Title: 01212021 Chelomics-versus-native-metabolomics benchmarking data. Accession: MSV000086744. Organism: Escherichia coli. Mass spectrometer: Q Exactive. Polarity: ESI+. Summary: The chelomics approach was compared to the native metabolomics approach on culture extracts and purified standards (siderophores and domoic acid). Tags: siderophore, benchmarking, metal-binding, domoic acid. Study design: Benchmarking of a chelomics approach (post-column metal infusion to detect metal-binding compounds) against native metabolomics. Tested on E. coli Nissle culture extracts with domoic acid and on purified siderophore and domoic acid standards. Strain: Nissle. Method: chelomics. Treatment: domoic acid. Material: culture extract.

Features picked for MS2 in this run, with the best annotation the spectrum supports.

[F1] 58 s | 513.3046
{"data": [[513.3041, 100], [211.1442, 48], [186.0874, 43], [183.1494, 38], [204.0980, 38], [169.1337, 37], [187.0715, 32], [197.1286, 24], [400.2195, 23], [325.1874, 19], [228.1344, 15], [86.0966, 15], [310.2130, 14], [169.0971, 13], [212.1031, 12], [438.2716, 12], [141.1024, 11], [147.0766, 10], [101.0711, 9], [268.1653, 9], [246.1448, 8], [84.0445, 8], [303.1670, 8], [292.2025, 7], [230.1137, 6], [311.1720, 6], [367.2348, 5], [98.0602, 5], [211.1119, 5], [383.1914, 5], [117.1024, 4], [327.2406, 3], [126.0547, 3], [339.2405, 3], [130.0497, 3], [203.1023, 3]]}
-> C23H41N6O7+; most likely C23H40N6O7 as [M+H]+. No structure assigned. Class: Polypeptides. Confidence 0.98.
Peaks:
  513.3041 = precursor
  438.2716 = C21H36N5O5+
  400.2195 = C17H30N5O6+
  383.1914 = C17H27N4O6+
  367.2348 = C18H31N4O4+
  339.2405 = C17H31N4O3+
  327.2406 = C16H31N4O3+
  325.1874 = C15H25N4O4+
  311.1720 = C14H23N4O4+
  310.2130 = C16H28N3O3+
  303.1670 = C12H23N4O5+
  292.2025 = C16H26N3O2+
  268.1653 = C13H22N3O3+
  246.1448 = C10H20N3O4+
  230.1137 = C9H16N3O4+
  228.1344 = C10H18N3O3+
  212.1031 = C9H14N3O3+
  211.1442 = C11H19N2O2+
  211.1119 = C15H15O+
  204.0980 = C7H14N3O4+
  203.1023 = C8H15N2O4+
  197.1286 = C10H17N2O2+
  187.0715 = C7H11N2O4+
  186.0874 = C7H12N3O3+
  183.1494 = C10H19N2O+
  169.1337 = C9H17N2O+
  169.0971 = C8H13N2O2+
  147.0766 = C5H11N2O3+
  141.1024 = C7H13N2O+
  130.0497 = C5H8NO3+
  126.0547 = C6H8NO2+
  117.1024 = C5H13N2O+
  101.0711 = C4H9N2O+
  98.0602 = C5H8NO+
  86.0966 = C5H12N+
  84.0445 = C4H6NO+

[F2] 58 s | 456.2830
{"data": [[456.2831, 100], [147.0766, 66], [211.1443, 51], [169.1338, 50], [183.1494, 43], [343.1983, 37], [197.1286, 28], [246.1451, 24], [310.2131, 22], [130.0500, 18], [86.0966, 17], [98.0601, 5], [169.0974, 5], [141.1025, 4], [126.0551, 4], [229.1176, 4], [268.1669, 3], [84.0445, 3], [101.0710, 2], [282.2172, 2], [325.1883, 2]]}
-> C21H38N5O6+; most likely C21H37N5O6 as [M+H]+. No structure assigned. Class: Polypeptides. Confidence 1.00.
Structure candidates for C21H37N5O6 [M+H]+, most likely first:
  0.06 CCC(C)C(N)C(=O)N1CCCC1C(=O)NC(C(=O)NC(CCC(N)=O)C(=O)O)C(C)C (in silico)
  0.06 CC(C)CC(N)C(=O)N1CCCC1C(=O)NC(C(=O)NC(CCC(N)=O)C(=O)O)C(C)C (in silico)
  0.88 none of these
Peaks:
  456.2831 = precursor
  343.1983 = C15H27N4O5+
  310.2131 = C16H28N3O3+
  268.1669 = C13H22N3O3+
  246.1451 = C10H20N3O4+
  211.1443 = C11H19N2O2+
  197.1286 = C10H17N2O2+
  183.1494 = C10H19N2O+
  169.1338 = C9H17N2O+
  169.0974 = C8H13N2O2+
  147.0766 = C5H11N2O3+
  141.1025 = C7H13N2O+
  130.0500 = C5H8NO3+
  126.0551 = C6H8NO2+
  98.0601 = C5H8NO+
  86.0966 = C5H12N+
  84.0445 = C4H6NO+

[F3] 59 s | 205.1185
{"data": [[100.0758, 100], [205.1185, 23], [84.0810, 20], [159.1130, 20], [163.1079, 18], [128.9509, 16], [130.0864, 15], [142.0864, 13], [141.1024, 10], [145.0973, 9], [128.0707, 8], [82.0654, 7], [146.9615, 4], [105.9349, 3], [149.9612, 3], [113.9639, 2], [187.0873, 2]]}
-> C8H17N2O4+; most likely C8H16N2O4 as [M+H]+. No structure assigned. Class: Carboxylic acids and derivatives. Confidence 1.00.
Structure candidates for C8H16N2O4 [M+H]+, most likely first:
  0.34 N(6)-acetyl-N(6)-hydroxy-lysine, CC(=O)N(O)CCCCC(N)C(=O)O
  0.66 none of these
Peaks:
  205.1185 = precursor
  163.1079 = C6H15N2O3+
  159.1130 = C7H15N2O2+
  145.0973 = C6H13N2O2+
  142.0864 = C7H12NO2+
  141.1024 = C7H13N2O+
  130.0864 = C6H12NO2+
  128.0707 = C6H10NO2+
  100.0758 = C5H10NO+
  84.0810 = C5H10N+
  82.0654 = C5H8N+

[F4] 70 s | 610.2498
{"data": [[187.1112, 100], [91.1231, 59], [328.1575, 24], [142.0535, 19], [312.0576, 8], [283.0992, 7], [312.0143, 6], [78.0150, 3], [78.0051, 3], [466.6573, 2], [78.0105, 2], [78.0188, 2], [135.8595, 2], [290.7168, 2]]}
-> Not annotated.

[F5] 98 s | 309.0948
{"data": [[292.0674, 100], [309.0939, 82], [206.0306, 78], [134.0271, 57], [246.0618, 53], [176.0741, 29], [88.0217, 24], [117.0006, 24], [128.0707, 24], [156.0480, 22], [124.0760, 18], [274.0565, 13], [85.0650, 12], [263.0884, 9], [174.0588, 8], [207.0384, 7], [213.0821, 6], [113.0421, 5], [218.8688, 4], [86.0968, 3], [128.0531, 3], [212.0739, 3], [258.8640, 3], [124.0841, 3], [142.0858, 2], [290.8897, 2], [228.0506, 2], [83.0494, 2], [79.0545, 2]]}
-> C11H21N2O4S2+; most likely C11H20N2O4S2 as [M+H]+. No structure assigned. Class: Carboxylic acids and derivatives. Confidence 0.93.
Peaks:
  309.0939 = precursor
  292.0674 = C11H18NO4S2+
  274.0565 = C11H16NO3S2+
  263.0884 = C10H19N2O2S2+
  246.0618 = C10H16NO2S2+
  206.0306 = C7H12NO2S2+
  176.0741 = C7H14NO2S+
  174.0588 = C7H12NO2S+
  156.0480 = C7H10NOS+
  134.0271 = C4H8NO2S+
  128.0707 = C6H10NO2+
  124.0760 = C7H10NO+
  117.0006 = C4H5O2S+
  113.0421 = C6H9S+
  88.0217 = C3H6NS+
  85.0650 = C5H9O+

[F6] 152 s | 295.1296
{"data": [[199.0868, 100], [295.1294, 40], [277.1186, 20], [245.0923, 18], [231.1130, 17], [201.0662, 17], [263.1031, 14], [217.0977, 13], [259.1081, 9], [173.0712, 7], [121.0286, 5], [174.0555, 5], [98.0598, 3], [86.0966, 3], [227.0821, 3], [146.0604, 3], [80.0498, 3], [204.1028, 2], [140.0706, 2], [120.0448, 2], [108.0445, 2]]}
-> C14H19N2O5+; most likely C14H18N2O5 as [M+H]+. No structure assigned. Confidence 0.93.
Peaks:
  295.1294 = precursor
  277.1186 = C14H17N2O4+
  263.1031 = C13H15N2O4+
  259.1081 = C14H15N2O3+
  245.0923 = C13H13N2O3+
  231.1130 = C13H15N2O2+
  217.0977 = C12H13N2O2+
  201.0662 = C11H9N2O2+
  199.0868 = C12H11N2O+
  174.0555 = C10H8NO2+
  173.0712 = C10H9N2O+
  121.0286 = C7H5O2+

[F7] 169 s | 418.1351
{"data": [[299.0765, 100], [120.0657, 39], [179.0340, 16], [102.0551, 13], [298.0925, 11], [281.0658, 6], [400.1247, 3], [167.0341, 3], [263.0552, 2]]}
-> Composition C17H24NO11+; not identified further. Confidence 1.00.
Peaks:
  299.0765 = C13H15O8+
  298.0925 = C13H16NO7+
  281.0658 = C13H13O7+
  179.0340 = C9H7O4+
  120.0657 = C4H10NO3+
  102.0551 = C4H8NO2+

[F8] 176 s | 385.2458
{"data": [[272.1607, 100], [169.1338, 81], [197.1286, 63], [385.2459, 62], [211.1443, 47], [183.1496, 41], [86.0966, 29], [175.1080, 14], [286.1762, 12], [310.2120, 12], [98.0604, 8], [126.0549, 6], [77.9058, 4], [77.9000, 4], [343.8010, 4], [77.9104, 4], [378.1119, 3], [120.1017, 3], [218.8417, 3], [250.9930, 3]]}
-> C18H33N4O5+; most likely C18H32N4O5 as [M+H]+. No structure assigned. Class: Polypeptides. Confidence 1.00.
Structure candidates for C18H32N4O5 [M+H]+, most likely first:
  0.07 CCC(C)C(N)C(=O)N1CCCC1C(=O)NC(C(=O)NCC(=O)O)C(C)C (in silico)
  0.04 CC(C)CC(N)C(=O)N1CCCC1C(=O)NC(C(=O)NCC(=O)O)C(C)C (in silico)
  0.89 none of these
Peaks:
  385.2459 = precursor
  310.2120 = C16H28N3O3+
  286.1762 = C13H24N3O4+
  272.1607 = C12H22N3O4+
  211.1443 = C11H19N2O2+
  197.1286 = C10H17N2O2+
  183.1496 = C10H19N2O+
  175.1080 = C7H15N2O3+
  169.1338 = C9H17N2O+
  126.0549 = C6H8NO2+
  98.0604 = C5H8NO+
  86.0966 = C5H12N+

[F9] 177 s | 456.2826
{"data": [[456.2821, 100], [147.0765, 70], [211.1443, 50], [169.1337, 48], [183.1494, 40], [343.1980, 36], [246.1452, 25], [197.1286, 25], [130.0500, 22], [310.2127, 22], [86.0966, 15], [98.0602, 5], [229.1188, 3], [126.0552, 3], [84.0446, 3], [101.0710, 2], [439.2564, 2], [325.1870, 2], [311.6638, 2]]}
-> C21H38N5O6+; most likely C21H37N5O6 as [M+H]+. No structure assigned. Class: Polypeptides. Confidence 1.00.
Structure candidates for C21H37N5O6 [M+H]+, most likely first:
  0.06 CCC(C)C(N)C(=O)N1CCCC1C(=O)NC(C(=O)NC(CCC(N)=O)C(=O)O)C(C)C (in silico)
  0.06 CC(C)CC(N)C(=O)N1CCCC1C(=O)NC(C(=O)NC(CCC(N)=O)C(=O)O)C(C)C (in silico)
  0.88 none of these
Peaks:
  456.2821 = precursor
  343.1980 = C15H27N4O5+
  310.2127 = C16H28N3O3+
  246.1452 = C10H20N3O4+
  229.1188 = C10H17N2O4+
  211.1443 = C11H19N2O2+
  197.1286 = C10H17N2O2+
  183.1494 = C10H19N2O+
  169.1337 = C9H17N2O+
  147.0765 = C5H11N2O3+
  130.0500 = C5H8NO3+
  126.0552 = C6H8NO2+
  98.0602 = C5H8NO+
  86.0966 = C5H12N+
  84.0446 = C4H6NO+

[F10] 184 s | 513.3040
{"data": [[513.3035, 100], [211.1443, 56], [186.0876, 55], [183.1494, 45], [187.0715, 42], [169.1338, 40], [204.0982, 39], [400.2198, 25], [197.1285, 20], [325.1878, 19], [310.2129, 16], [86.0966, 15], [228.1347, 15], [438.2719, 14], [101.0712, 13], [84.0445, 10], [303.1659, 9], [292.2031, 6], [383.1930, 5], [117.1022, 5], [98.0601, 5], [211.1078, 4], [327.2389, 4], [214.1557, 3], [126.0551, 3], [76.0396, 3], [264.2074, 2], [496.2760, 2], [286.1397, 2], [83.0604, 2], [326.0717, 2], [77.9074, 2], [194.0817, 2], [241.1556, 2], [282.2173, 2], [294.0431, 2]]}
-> C23H41N6O7+; most likely C23H40N6O7 as [M+H]+. No structure assigned. Class: Polypeptides. Confidence 1.00.
Peaks:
  513.3035 = precursor
  438.2719 = C21H36N5O5+
  400.2198 = C17H30N5O6+
  383.1930 = C17H27N4O6+
  327.2389 = C16H31N4O3+
  325.1878 = C15H25N4O4+
  310.2129 = C16H28N3O3+
  303.1659 = C12H23N4O5+
  292.2031 = C16H26N3O2+
  264.2074 = C15H26N3O+
  228.1347 = C10H18N3O3+
  214.1557 = C10H20N3O2+
  211.1443 = C11H19N2O2+
  211.1078 = C10H15N2O3+
  204.0982 = C7H14N3O4+
  197.1285 = C10H17N2O2+
  187.0715 = C7H11N2O4+
  186.0876 = C7H12N3O3+
  183.1494 = C10H19N2O+
  169.1338 = C9H17N2O+
  126.0551 = C6H8NO2+
  117.1022 = C5H13N2O+
  101.0712 = C4H9N2O+
  98.0601 = C5H8NO+
  86.0966 = C5H12N+
  84.0445 = C4H6NO+
  76.0396 = C2H6NO2+

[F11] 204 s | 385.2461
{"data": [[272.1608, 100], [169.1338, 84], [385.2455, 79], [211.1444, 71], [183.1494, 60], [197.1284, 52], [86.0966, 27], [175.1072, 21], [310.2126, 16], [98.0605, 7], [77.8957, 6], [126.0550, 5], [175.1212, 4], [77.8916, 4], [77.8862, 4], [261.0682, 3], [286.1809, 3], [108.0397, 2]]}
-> C18H33N4O5+; most likely C18H32N4O5 as [M+H]+. No structure assigned. Class: Polypeptides. Confidence 1.00.
Structure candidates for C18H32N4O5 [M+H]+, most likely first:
  0.07 CCC(C)C(N)C(=O)N1CCCC1C(=O)NC(C(=O)NCC(=O)O)C(C)C (in silico)
  0.04 CC(C)CC(N)C(=O)N1CCCC1C(=O)NC(C(=O)NCC(=O)O)C(C)C (in silico)
  0.89 none of these
Peaks:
  385.2455 = precursor
  310.2126 = C16H28N3O3+
  272.1608 = C12H22N3O4+
  211.1444 = C11H19N2O2+
  197.1284 = C10H17N2O2+
  183.1494 = C10H19N2O+
  175.1072 = C7H15N2O3+
  169.1338 = C9H17N2O+
  126.0550 = C6H8NO2+
  98.0605 = C5H8NO+
  86.0966 = C5H12N+

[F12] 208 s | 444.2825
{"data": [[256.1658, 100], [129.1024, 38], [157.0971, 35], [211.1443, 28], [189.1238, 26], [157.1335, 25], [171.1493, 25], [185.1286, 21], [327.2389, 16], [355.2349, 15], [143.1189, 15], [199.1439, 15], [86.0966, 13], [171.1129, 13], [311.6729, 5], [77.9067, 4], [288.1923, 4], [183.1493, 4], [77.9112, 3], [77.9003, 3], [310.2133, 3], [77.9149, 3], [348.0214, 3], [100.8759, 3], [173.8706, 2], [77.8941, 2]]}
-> C20H38N5O6+; most likely C20H37N5O6 as [M+H]+. No structure assigned. Confidence 0.95.
Peaks:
  355.2349 = C17H31N4O4+
  327.2389 = C16H31N4O3+
  256.1658 = C12H22N3O3+
  211.1443 = C11H19N2O2+
  199.1439 = C10H19N2O2+
  189.1238 = C8H17N2O3+
  185.1286 = C9H17N2O2+
  171.1493 = C9H19N2O+
  171.1129 = C8H15N2O2+
  157.1335 = C8H17N2O+
  157.0971 = C7H13N2O2+
  143.1189 = C7H15N2O+
  129.1024 = C6H13N2O+
  86.0966 = C5H12N+

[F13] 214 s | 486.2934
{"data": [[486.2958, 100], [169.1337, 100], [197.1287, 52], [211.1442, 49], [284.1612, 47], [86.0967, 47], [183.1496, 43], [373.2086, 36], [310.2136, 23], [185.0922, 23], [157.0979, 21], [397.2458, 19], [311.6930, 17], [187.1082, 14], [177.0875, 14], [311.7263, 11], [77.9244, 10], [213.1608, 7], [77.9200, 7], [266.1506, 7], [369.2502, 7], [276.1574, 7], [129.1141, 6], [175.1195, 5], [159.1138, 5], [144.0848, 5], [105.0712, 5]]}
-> C22H40N5O7+; most likely C22H39N5O7 as [M+H]+. No structure assigned. Class: Polypeptides. Confidence 0.99.
Peaks:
  486.2958 = precursor
  397.2458 = C19H33N4O5+
  373.2086 = C16H29N4O6+
  369.2502 = C18H33N4O4+
  310.2136 = C16H28N3O3+
  284.1612 = C13H22N3O4+
  266.1506 = C13H20N3O3+
  213.1608 = C11H21N2O2+
  211.1442 = C11H19N2O2+
  197.1287 = C10H17N2O2+
  187.1082 = C8H15N2O3+
  185.0922 = C8H13N2O3+
  183.1496 = C10H19N2O+
  177.0875 = C6H13N2O4+
  175.1195 = C6H15N4O2+
  169.1337 = C9H17N2O+
  159.1138 = C7H15N2O2+
  157.0979 = C7H13N2O2+
  129.1141 = C5H13N4+
  86.0967 = C5H12N+

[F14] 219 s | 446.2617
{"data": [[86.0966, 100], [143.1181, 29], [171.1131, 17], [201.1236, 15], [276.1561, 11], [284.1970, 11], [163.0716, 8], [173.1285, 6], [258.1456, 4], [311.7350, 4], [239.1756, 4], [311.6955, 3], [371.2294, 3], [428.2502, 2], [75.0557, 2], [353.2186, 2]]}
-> C19H36N5O7+; most likely C19H35N5O7 as [M+H]+. No structure assigned. Class: Polypeptides. Confidence 1.00.
Peaks:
  284.1970 = C14H26N3O3+
  276.1561 = C11H22N3O5+
  258.1456 = C11H20N3O4+
  239.1756 = C13H23N2O2+
  201.1236 = C9H17N2O3+
  173.1285 = C8H17N2O2+
  171.1131 = C8H15N2O2+
  163.0716 = C5H11N2O4+
  143.1181 = C7H15N2O+
  86.0966 = C5H12N+

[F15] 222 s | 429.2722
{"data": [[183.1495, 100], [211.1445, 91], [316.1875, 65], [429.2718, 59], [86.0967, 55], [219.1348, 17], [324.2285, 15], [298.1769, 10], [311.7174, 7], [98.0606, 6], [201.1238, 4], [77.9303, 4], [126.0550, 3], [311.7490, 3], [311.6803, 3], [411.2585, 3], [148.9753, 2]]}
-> C20H37N4O6+; most likely C20H36N4O6 as [M+H]+. No structure assigned. Confidence 1.00.
Peaks:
  429.2718 = precursor
  324.2285 = C17H30N3O3+
  316.1875 = C14H26N3O5+
  298.1769 = C14H24N3O4+
  219.1348 = C9H19N2O4+
  211.1445 = C11H19N2O2+
  201.1238 = C9H17N2O3+
  183.1495 = C10H19N2O+
  98.0606 = C5H8NO+
  86.0967 = C5H12N+

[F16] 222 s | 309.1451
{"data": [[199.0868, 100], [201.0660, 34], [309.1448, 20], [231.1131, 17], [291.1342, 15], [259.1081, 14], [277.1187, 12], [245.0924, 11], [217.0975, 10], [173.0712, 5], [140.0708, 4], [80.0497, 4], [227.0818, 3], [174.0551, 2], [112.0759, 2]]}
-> C15H21N2O5+; most likely C15H20N2O5 as [M+H]+. No structure assigned. Confidence 0.97.
Peaks:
  309.1448 = precursor
  291.1342 = C15H19N2O4+
  277.1187 = C14H17N2O4+
  259.1081 = C14H15N2O3+
  245.0924 = C13H13N2O3+
  231.1131 = C13H15N2O2+
  217.0975 = C12H13N2O2+
  199.0868 = C12H11N2O+
  173.0712 = C10H9N2O+
  140.0708 = C7H10NO2+

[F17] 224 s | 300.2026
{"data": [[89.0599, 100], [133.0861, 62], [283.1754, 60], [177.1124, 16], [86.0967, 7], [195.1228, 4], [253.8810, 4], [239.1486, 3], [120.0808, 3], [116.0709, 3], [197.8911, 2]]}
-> Best structure, with high confidence: Hexaethylene glycol, OCCOCCOCCOCCOCCOCCO (C12H26O7, [M+NH4]+). Class: Organooxygen compounds. Confidence 0.94.
Structure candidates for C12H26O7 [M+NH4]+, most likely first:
  0.94 Hexaethylene glycol, OCCOCCOCCOCCOCCOCCO
  0.06 none of these
Peaks:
  283.1754 = C12H27O7+
  195.1228 = C8H19O5+ (piece *OCCOCCOCCOCCO)
  133.0861 = C6H13O3+ (piece *CCOCCOCCO)
  89.0599 = C4H9O2+ (piece *CCOCCO)

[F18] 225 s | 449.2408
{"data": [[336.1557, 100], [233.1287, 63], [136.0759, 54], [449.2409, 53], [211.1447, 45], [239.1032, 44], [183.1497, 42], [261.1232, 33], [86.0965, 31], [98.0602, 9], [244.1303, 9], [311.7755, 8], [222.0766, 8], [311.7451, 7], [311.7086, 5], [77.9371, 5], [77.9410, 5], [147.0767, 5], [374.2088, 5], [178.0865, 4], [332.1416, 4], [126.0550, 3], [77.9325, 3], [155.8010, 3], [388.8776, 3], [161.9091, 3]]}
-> C22H33N4O6+; most likely C22H32N4O6 as [M+H]+. No structure assigned. Class: Polypeptides. Confidence 0.98.
Structure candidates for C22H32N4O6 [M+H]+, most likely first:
  0.09 CCC(C)C(N)C(=O)N1CCCC1C(=O)NC(Cc1ccc(O)cc1)C(=O)NCC(=O)O (in silico)
  0.07 CC(C)CC(N)C(=O)N1CCCC1C(=O)NC(Cc1ccc(O)cc1)C(=O)NCC(=O)O (in silico)
  0.84 none of these
Peaks:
  449.2409 = precursor
  374.2088 = C20H28N3O4+
  336.1557 = C16H22N3O5+
  261.1232 = C14H17N2O3+
  244.1303 = C10H18N3O4+
  239.1032 = C11H15N2O4+
  233.1287 = C13H17N2O2+
  222.0766 = C11H12NO4+
  211.1447 = C11H19N2O2+
  183.1497 = C10H19N2O+
  147.0767 = C5H11N2O3+
  136.0759 = C8H10NO+
  98.0602 = C5H8NO+
  86.0965 = C5H12N+
